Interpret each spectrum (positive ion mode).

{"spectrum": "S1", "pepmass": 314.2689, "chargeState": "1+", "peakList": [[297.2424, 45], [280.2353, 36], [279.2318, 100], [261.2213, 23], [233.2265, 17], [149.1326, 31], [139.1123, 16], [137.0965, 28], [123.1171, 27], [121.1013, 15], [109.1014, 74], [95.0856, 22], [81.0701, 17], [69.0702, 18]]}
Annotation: Composition C18H36NO3+; not identified further. (p = 1.00). RT 5.3 min.
Peaks:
- 69.0702 C5H9+
- 81.0701 C6H9+
- 95.0856 C7H11+
- 109.1014 C8H13+
- 121.1013 C9H13+
- 123.1171 C9H15+
- 137.0965 C9H13O+
- 139.1123 C9H15O+
- 149.1326 C11H17+
- 233.2265 C17H29+
- 261.2213 C18H29O+
- 279.2318 C18H31O2+
- 297.2424 C18H33O3+

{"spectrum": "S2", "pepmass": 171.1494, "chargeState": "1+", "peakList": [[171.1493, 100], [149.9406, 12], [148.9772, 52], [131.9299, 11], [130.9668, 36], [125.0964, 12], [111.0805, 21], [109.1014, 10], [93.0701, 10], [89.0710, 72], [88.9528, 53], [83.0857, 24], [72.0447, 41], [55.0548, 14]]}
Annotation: Composition C9H19N2O+; not identified further. (p = 0.96). RT 5.0 min.
Peaks:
- 55.0548 C4H7+
- 72.0447 C3H6NO+
- 83.0857 C6H11+
- 89.0710 C3H9N2O+
- 93.0701 C7H9+
- 109.1014 C8H13+
- 111.0805 C7H11O+
- 125.0964 C8H13O+
- 171.1493 C9H19N2O+ (precursor)
Candidates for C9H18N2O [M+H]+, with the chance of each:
- 3-Cyclohexyl-1,1-dimethylurea, CN(C)C(=O)NC1CCCCC1, p=37%
- none of these, p=63%

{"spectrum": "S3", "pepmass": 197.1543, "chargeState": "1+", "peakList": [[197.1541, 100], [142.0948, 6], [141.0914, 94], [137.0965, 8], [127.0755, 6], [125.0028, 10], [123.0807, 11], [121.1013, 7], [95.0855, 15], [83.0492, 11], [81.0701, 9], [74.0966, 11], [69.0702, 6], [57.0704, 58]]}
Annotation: Ion C12H21O2+, likely [M+H]+ of C12H20O2; structure open. (p = 0.93). RT 5.0 min.
Peaks:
- 57.0704 C4H9+
- 69.0702 C5H9+
- 81.0701 C6H9+
- 83.0492 C5H7O+
- 95.0855 C7H11+
- 121.1013 C9H13+
- 123.0807 C8H11O+
- 127.0755 C7H11O2+
- 137.0965 C9H13O+
- 141.0914 C8H13O2+
- 197.1541 C12H21O2+ (precursor)

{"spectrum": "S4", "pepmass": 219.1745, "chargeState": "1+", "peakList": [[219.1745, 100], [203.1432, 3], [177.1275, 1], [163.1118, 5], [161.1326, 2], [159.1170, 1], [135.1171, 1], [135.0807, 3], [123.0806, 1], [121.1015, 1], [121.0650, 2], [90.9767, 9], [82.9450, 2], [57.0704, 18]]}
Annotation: Ion C15H23O+, likely [M+H]+ of C15H22O; structure open. (p = 0.93). RT 5.2 min.
Peaks:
- 57.0704 C4H9+
- 121.0650 C8H9O+
- 123.0806 C8H11O+
- 135.0807 C9H11O+
- 161.1326 C12H17+
- 163.1118 C11H15O+
- 177.1275 C12H17O+
- 203.1432 C14H19O+
- 219.1745 C15H23O+ (precursor)
Candidates, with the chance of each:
- 3,5-Di-tert-butylbenzaldehyde, CC(C)(C)c1cc(C=O)cc(C(C)(C)C)c1 as [M+H]+, p=20%
- 3,5-Di-tert-butyl-4-hydroxybenzyl alcohol, CC(C)(C)c1cc(CO)cc(C(C)(C)C)c1O as [M+H-H2O]+, p=5%
- none of these, p=75%

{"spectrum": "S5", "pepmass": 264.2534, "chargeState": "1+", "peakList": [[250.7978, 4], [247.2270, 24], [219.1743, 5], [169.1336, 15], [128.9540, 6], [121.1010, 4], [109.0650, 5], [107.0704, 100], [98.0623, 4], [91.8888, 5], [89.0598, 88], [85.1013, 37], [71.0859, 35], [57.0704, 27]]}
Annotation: Ion C14H34NO3+, likely [M+NH4]+ of C14H30O3; structure open. (p = 0.95). RT 5.4 min.
Peaks:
- 57.0704 C4H9+
- 71.0859 C5H11+
- 85.1013 C6H13+
- 107.0704 C4H11O3+
- 121.1010 C9H13+
- 247.2270 C14H31O3+
Candidates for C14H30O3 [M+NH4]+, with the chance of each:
- 2-(2-decoxyethoxy)ethanol, CCCCCCCCCCOCCOCCO, p=24%
- 2-[2-(8-methylnonoxy)ethoxy]ethanol, CC(C)CCCCCCCOCCOCCO, p=8%
- 2-[2-(7-methylnonoxy)ethoxy]ethanol, CCC(C)CCCCCCOCCOCCO, p=4%
- none of these, p=64%

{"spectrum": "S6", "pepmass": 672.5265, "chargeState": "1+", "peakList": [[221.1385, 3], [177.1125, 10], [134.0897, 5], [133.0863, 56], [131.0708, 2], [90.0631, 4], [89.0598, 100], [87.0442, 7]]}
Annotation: Ion C34H74NO11+, likely [M+NH4]+ of C34H70O11; structure open. Likely class: Organooxygen compounds. (p = 0.90). RT 6.5 min.
Peaks:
- 87.0442 C4H7O2+
- 89.0598 C4H9O2+
- 133.0863 C6H13O3+
- 177.1125 C8H17O4+
Candidates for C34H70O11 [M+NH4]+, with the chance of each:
- CCCCCCCCCCCCCCOCCOCCOCCOCCOCCOCCOCCOCCOCCOCCO, p=28%
- CCCCCCCCCCCCC(C)OCCOCCOCCOCCOCCOCCOCCOCCOCCOCCO (in silico), p=5%
- none of these, p=67%

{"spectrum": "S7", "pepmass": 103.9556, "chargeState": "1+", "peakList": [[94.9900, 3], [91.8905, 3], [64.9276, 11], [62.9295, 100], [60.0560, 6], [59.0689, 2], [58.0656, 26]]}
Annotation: Not annotated. RT 5.7 min.

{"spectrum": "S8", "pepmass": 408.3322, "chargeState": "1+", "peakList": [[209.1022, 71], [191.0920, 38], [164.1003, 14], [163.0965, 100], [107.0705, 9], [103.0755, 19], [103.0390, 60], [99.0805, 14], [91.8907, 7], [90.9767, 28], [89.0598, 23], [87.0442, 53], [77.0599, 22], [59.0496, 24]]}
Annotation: Ion C21H46NO6+, likely [M+NH4]+ of C21H42O6; structure open. (p = 0.90). RT 6.3 min.
Peaks:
- 59.0496 C3H7O+
- 77.0599 C3H9O2+
- 87.0442 C4H7O2+
- 99.0805 C6H11O+
- 103.0390 C4H7O3+
- 103.0755 C5H11O2+
- 107.0705 C4H11O3+
- 163.0965 C7H15O4+
- 191.0920 C8H15O5+
- 209.1022 C8H17O6+
Candidates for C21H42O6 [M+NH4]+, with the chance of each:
- 2-[2-[2-(2-tridecoxyethoxy)ethoxy]ethoxy]acetic acid, CCCCCCCCCCCCCOCCOCCOCCOCC(=O)O, p=30%
- none of these, p=70%

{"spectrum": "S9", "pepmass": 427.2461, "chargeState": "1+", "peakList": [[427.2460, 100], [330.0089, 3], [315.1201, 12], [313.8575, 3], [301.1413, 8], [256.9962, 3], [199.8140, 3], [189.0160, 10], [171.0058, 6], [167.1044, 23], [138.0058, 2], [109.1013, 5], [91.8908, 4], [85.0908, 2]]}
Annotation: Ion C24H36NaO5+, likely [M+Na]+ of C24H36O5; structure open. Likely class: Benzene and substituted derivatives. (p = 0.94). RT 6.5 min.
Peaks:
- 109.1013 C8H13+
- 167.1044 C8H16NaO2+
- 189.0160 C8H6NaO4+
- 301.1413 C16H22NaO4+
- 315.1201 C16H20NaO5+
- 427.2460 C24H36NaO5+ (precursor)
Candidates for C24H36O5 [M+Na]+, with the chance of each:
- CCCCC(CC)COC(=O)c1ccccc1C(=O)OCC(CC)CCC(C)=O (in silico), p=8%
- 2-O-octanoyl 1-O-octyl benzene-1,2-dicarboxylate, CCCCCCCCOC(=O)c1ccccc1C(=O)OC(=O)CCCCCCC, p=5%
- none of these, p=87%

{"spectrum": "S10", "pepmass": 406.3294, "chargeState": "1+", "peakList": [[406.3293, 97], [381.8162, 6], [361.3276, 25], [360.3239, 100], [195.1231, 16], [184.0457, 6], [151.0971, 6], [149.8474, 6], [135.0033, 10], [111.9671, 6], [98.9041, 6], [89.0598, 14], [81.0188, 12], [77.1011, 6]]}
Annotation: Ion C23H45NNaO3+, likely [M+Na]+ of C23H45NO3; structure open. Another ion of the same compound would help confirm this. (p = 0.92). RT 7.0 min.
Peaks:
- 360.3239 C22H43NNaO+
- 406.3293 C23H45NNaO3+ (precursor)

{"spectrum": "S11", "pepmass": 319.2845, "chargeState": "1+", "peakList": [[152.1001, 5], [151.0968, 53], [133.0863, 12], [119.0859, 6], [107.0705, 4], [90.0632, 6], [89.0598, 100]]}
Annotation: Putatively Triethylene Glycol Monododecyl Ether (C18H38O4, [M+H]+): CCCCCCCCCCCCOCCOCCOCCO Branching and double-bond position are not determined by this spectrum. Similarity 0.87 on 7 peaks. RT 6.0 min.
Peaks:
- 107.0705 C4H11O3+
- 151.0968 C6H15O4+

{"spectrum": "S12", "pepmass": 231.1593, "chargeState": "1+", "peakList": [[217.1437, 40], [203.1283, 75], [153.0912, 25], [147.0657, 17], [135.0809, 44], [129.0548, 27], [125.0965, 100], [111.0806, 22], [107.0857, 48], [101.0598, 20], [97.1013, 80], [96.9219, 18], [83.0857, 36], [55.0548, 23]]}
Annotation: Ion C12H23O4+, likely [M+H]+ of C12H22O4; structure open. Likely class: Fatty Acyls. (p = 0.95). RT 4.9 min.
Peaks:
- 55.0548 C4H7+
- 83.0857 C6H11+
- 97.1013 C7H13+
- 101.0598 C5H9O2+
- 107.0857 C8H11+
- 111.0806 C7H11O+
- 125.0965 C8H13O+
- 129.0548 C6H9O3+
- 135.0809 C9H11O+
- 147.0657 C6H11O4+
- 153.0912 C9H13O2+
- 203.1283 C10H19O4+
- 217.1437 C11H21O4+

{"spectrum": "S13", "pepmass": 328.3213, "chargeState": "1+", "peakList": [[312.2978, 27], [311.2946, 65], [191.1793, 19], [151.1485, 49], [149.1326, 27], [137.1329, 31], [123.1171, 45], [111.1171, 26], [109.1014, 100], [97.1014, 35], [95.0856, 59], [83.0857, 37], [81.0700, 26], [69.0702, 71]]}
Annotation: Ion C20H42NO2+, likely [M+NH4]+ of C20H38O2; structure open. (p = 0.96). RT 6.4 min.
Peaks:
- 69.0702 C5H9+
- 81.0700 C6H9+
- 83.0857 C6H11+
- 95.0856 C7H11+
- 97.1014 C7H13+
- 109.1014 C8H13+
- 111.1171 C8H15+
- 123.1171 C9H15+
- 137.1329 C10H17+
- 149.1326 C11H17+
- 151.1485 C11H19+
- 311.2946 C20H39O2+

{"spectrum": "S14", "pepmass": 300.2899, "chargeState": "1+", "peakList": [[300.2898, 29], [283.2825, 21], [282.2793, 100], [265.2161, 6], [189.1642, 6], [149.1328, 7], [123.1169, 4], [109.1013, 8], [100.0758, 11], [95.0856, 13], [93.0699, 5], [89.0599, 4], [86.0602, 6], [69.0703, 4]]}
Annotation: Ion C18H38NO2+, likely [M+H]+ of C18H37NO2; structure open. (p = 0.72). RT 4.9 min.
Peaks:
- 86.0602 C4H8NO+
- 93.0699 C7H9+
- 95.0856 C7H11+
- 100.0758 C5H10NO+
- 109.1013 C8H13+
- 149.1328 C11H17+
- 282.2793 C18H36NO+
- 300.2898 C18H38NO2+ (precursor)

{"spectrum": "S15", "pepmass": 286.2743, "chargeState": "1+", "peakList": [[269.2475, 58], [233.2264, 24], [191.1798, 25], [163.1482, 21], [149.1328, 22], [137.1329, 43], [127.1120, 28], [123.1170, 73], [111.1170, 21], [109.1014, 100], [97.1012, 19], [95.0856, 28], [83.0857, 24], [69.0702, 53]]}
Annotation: Ion C17H36NO2+, likely [M+NH4]+ of C17H32O2; structure open. (p = 0.96). RT 5.6 min.
Peaks:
- 69.0702 C5H9+
- 83.0857 C6H11+
- 95.0856 C7H11+
- 97.1012 C7H13+
- 109.1014 C8H13+
- 111.1170 C8H15+
- 123.1170 C9H15+
- 127.1120 C8H15O+
- 137.1329 C10H17+
- 149.1328 C11H17+
- 191.1798 C14H23+
- 233.2264 C17H29+
- 269.2475 C17H33O2+

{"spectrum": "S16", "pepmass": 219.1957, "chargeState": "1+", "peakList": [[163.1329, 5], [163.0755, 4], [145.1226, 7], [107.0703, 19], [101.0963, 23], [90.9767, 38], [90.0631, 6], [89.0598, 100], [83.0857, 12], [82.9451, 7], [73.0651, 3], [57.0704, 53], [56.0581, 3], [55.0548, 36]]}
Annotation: Composition C12H27O3+; not identified further. Likely class: Organooxygen compounds. (p = 1.00). RT 5.0 min.
Peaks:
- 55.0548 C4H7+
- 57.0704 C4H9+
- 83.0857 C6H11+
- 101.0963 C6H13O+
- 107.0703 C4H11O3+
- 145.1226 C8H17O2+
- 163.1329 C8H19O3+

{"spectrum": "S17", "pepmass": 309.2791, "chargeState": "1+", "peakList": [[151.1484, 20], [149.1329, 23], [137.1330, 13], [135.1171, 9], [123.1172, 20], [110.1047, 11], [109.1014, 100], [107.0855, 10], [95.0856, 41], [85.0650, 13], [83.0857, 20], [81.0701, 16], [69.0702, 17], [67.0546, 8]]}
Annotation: Composition C20H37O2+; not identified further. (p = 1.00). RT 5.5 min.
Peaks:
- 67.0546 C5H7+
- 69.0702 C5H9+
- 81.0701 C6H9+
- 83.0857 C6H11+
- 85.0650 C5H9O+
- 95.0856 C7H11+
- 107.0855 C8H11+
- 109.1014 C8H13+
- 123.1172 C9H15+
- 135.1171 C10H15+
- 137.1330 C10H17+
- 149.1329 C11H17+
- 151.1484 C11H19+

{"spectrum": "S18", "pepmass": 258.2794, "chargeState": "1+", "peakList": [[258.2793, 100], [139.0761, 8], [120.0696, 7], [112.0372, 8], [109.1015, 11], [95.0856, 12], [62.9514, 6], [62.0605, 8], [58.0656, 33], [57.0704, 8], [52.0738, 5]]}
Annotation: Composition C16H36NO+; not identified further. (p = 0.96). RT 5.1 min.
Peaks:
- 57.0704 C4H9+
- 58.0656 C3H8N+
- 62.0605 C2H8NO+
- 95.0856 C7H11+
- 109.1015 C8H13+
- 258.2793 C16H36NO+ (precursor)

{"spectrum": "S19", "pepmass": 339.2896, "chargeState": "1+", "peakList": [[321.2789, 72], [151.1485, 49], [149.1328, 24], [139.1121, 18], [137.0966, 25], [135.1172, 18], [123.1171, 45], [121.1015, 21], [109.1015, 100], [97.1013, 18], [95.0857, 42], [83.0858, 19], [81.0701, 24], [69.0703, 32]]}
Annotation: Composition C21H39O3+; not identified further. (p = 1.00). RT 6.1 min.
Peaks:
- 69.0703 C5H9+
- 81.0701 C6H9+
- 83.0858 C6H11+
- 95.0857 C7H11+
- 97.1013 C7H13+
- 109.1015 C8H13+
- 121.1015 C9H13+
- 123.1171 C9H15+
- 135.1172 C10H15+
- 137.0966 C9H13O+
- 139.1121 C9H15O+
- 149.1328 C11H17+
- 151.1485 C11H19+
- 321.2789 C21H37O2+

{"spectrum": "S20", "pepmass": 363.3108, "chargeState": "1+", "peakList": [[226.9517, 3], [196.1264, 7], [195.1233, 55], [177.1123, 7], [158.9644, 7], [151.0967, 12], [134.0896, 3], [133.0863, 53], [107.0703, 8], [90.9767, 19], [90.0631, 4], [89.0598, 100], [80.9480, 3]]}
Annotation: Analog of Triethylene Glycol Monododecyl Ether (CCCCCCCCCCCCOCCOCCOCCO); mass difference +44.0262, +C2H4O. So [M+H]+ of C20H42O5. The formula is firmer than the structure. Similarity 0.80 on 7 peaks. RT 6.0 min.
Peaks:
- 107.0703 C4H11O3+
- 151.0967 C6H15O4+
- 195.1233 C8H19O5+

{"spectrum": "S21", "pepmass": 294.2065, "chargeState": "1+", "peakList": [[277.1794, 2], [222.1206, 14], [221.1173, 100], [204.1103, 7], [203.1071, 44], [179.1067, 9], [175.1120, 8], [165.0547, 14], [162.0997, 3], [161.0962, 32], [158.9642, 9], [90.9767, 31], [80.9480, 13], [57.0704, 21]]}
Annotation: Composition C17H28NO3+; not identified further. Another ion of the same compound would help confirm this. (p = 0.95). RT 5.5 min.
Peaks:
- 57.0704 C4H9+
- 161.0962 C11H13O+
- 165.0547 C9H9O3+
- 175.1120 C12H15O+
- 179.1067 C11H15O2+
- 221.1173 C13H17O3+

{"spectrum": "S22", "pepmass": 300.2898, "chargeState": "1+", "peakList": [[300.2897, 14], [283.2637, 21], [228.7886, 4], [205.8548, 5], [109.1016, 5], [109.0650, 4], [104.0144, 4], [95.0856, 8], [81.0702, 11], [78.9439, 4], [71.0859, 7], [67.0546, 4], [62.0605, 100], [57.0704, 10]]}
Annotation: C18H37NO2, seen as [M+H]+. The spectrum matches Palmitoylethanolamide, C(O)CNC(=O)CCCCCCCCCCCCCCC (MSI level 2). The spectrum does not place double bonds or branches. Class: Organic acids and derivatives > Carboximidic acids and derivatives. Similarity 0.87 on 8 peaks. RT 6.1 min.
Peaks:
- 57.0704 C4H9+
- 62.0605 C2H8NO+
- 67.0546 C5H7+
- 71.0859 C5H11+
- 81.0702 C6H9+
- 95.0856 C7H11+
- 109.1016 C8H13+
- 283.2637 C18H35O2+
- 300.2897 C18H38NO2+ (precursor)

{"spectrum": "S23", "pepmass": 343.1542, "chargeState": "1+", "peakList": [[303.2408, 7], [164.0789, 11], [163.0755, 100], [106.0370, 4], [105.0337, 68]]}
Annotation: Composition C20H23O5+; not identified further. Likely class: Benzene and substituted derivatives. (p = 1.00). RT 5.6 min.
Peaks:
- 105.0337 C7H5O+
- 163.0755 C10H11O2+

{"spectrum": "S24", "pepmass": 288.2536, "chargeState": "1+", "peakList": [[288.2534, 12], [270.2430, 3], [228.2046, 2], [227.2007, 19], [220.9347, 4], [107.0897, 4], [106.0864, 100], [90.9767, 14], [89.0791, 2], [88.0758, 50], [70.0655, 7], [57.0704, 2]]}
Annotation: [M+H]+, C16H33NO3, CCCCCCCCCCCC(=O)N(CCO)CCO, Lauryl diethanolamide [level 2] Branching and double-bond position are not determined by this spectrum. Belongs to Lipids and lipid-like molecules > Fatty Acyls. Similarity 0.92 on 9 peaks. RT 4.8 min.
Peaks:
- 57.0704 C4H9+
- 70.0655 C4H8N+
- 88.0758 C4H10NO+
- 106.0864 C4H12NO2+
- 227.2007 C14H27O2+
- 270.2430 C16H32NO2+
- 288.2534 C16H34NO3+ (precursor)

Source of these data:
Run details: blank injection
Accession: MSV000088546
